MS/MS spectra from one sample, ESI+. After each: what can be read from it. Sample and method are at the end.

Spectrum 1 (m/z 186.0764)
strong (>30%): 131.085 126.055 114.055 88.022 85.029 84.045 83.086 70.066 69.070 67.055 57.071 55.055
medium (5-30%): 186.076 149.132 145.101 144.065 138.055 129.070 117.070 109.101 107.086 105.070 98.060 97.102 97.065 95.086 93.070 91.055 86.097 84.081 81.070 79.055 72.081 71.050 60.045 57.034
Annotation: Composition C8H12NO4+; not identified further. Observed at 8 s.
Peak assignments: m/z 55.055 C4H7+; m/z 57.034 C3H5O+; m/z 57.071 C4H9+; m/z 60.045 C2H6NO+; m/z 67.055 C5H7+; m/z 69.070 C5H9+; m/z 70.066 C4H8N+; m/z 71.050 C4H7O+; m/z 72.081 C4H10N+; m/z 79.055 C6H7+; m/z 81.070 C6H9+; m/z 83.086 C6H11+; m/z 84.045 C4H6NO+; m/z 84.081 C5H10N+; m/z 85.029 C4H5O2+; m/z 86.097 C5H12N+; m/z 91.055 C7H7+; m/z 93.070 C7H9+; m/z 95.086 C7H11+; m/z 97.065 C6H9O+; m/z 98.060 C5H8NO+; m/z 114.055 C5H8NO2+; m/z 126.055 C6H8NO2+; m/z 138.055 C7H8NO2+; m/z 144.065 C6H10NO3+; m/z 186.076 C8H12NO4+ precursor

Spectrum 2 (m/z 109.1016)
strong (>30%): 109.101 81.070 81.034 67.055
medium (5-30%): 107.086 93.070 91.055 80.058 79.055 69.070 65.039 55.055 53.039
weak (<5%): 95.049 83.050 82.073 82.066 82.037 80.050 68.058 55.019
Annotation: Composition C8H13+; not identified further. Possibly formed in the source. Observed at 2 s.
Peak assignments: m/z 53.039 C4H5+; m/z 55.055 C4H7+; m/z 65.039 C5H5+; m/z 67.055 C5H7+; m/z 69.070 C5H9+; m/z 79.055 C6H7+; m/z 81.070 C6H9+; m/z 93.070 C7H9+; m/z 109.101 C8H13+ precursor

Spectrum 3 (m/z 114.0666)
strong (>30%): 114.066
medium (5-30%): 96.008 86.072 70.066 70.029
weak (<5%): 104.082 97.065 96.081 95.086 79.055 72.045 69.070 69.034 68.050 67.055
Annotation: Ion C4H8N3O+, likely [M+H]+ of C4H7N3O; structure open. Observed at 1 s.
Peak assignments: m/z 70.029 C3H4NO+; m/z 72.045 C3H6NO+; m/z 86.072 C3H8N3+; m/z 114.066 C4H8N3O+ precursor
Possible structures for C4H7N3O [M+H]+ (probability): Creatinine, CN1CC(=O)NC1=N (0.22); something else (0.78)

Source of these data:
Source: Mus musculus
Mass spectrometer: Q Exactive Plus
Study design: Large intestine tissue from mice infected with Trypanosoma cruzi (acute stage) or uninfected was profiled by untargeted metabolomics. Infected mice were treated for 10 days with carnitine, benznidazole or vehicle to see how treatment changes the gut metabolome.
Sample metadata: treatment: benznidazole; intestine segment position: B; health: acute Chagas disease (T. cruzi infected); material: large intestine tissue; time: 10 days of treatment
Title: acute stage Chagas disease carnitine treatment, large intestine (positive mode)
